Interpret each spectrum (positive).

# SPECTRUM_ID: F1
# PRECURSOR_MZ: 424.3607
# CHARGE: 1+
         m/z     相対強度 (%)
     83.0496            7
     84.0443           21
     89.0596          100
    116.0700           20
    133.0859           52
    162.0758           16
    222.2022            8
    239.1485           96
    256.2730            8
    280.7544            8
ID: Ion formula C22H50NO6+; adduct and structure open. Class: Organooxygen compounds. Estimated probability 0.98. Observed at 8.2 min.
Peaks:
- 239.1485 C10H23O6+
- 162.0758 C6H12NO4+
- 83.0496 C5H7O+

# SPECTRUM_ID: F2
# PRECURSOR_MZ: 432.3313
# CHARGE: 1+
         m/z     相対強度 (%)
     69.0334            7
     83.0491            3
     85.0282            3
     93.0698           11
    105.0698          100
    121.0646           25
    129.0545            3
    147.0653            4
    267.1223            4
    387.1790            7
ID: Best ion formula, uncertain: C23H46NO6+. Another ion of the same compound would help confirm this. Estimated probability 0.85. Observed at 6.2 min.
Peaks:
- 121.0646 C8H9O+
- 105.0698 C8H9+
- 93.0698 C7H9+
- 69.0334 C4H5O+

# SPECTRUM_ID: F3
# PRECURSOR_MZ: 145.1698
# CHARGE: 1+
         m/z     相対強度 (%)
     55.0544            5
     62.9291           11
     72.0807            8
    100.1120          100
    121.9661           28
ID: Ion C8H21N2+, likely [M+H]+ of C8H20N2; structure open. Class: Organonitrogen compounds. Estimated probability 0.96. Observed at 8.6 min.
Peaks:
- 100.1120 C6H14N+ loss of C2H7N
- 72.0807 C4H10N+ loss of C4H11N
- 55.0544 C4H7+ loss of C4H14N2
Structure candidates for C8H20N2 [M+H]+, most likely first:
- 12% 1-N,1-N,3-N,3-N-tetramethylbutane-1,3-diamine, CC(CCN(C)C)N(C)C
- 3% 1-N,3-N-diethylbutane-1,3-diamine, CCNCCC(C)NCC
- 85% none of these

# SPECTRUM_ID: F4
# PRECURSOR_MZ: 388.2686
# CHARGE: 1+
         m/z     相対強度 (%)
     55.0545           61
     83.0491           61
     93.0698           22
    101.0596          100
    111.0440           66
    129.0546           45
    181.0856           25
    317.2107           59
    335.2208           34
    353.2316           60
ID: Ion formula C20H38NO6+; adduct and structure open. Class: Fatty Acyls. Estimated probability 1.00. Observed at 5.1 min.
Peaks:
- 353.2316 C20H33O5+ loss of H2O + NH3
- 335.2208 C20H31O4+ loss of 2 H2O + NH3
- 317.2107 C20H29O3+ loss of H9NO3
- 181.0856 C10H13O3+
- 129.0546 C6H9O3+
- 111.0440 C6H7O2+
- 101.0596 C5H9O2+
- 93.0698 C7H9+
- 83.0491 C5H7O+
- 55.0545 C4H7+

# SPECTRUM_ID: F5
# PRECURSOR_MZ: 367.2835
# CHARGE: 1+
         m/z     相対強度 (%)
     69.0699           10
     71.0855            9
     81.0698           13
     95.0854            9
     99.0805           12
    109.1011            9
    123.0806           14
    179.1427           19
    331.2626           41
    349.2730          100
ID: Ion formula C22H39O4+; adduct and structure open. Estimated probability 0.99. Observed at 9.1 min.
Peaks:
- 349.2730 C22H37O3+ loss of H2O
- 331.2626 C22H35O2+ loss of 2 H2O
- 179.1427 C12H19O+
- 123.0806 C8H11O+
- 109.1011 C8H13+
- 99.0805 C6H11O+
- 95.0854 C7H11+
- 81.0698 C6H9+
- 71.0855 C5H11+
- 69.0699 C5H9+

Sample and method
Source: Mus musculus
Acquired on: Q Exactive
Study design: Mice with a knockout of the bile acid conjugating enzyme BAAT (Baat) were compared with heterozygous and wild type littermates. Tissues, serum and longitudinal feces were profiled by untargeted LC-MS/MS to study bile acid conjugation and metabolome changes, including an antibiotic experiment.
Sample metadata: material: jejunum; genotype: wild type; extract: 70% methanol
Title: BAAT knockout mouse metabolome
Keywords: Mouse, bile acid, BAAT
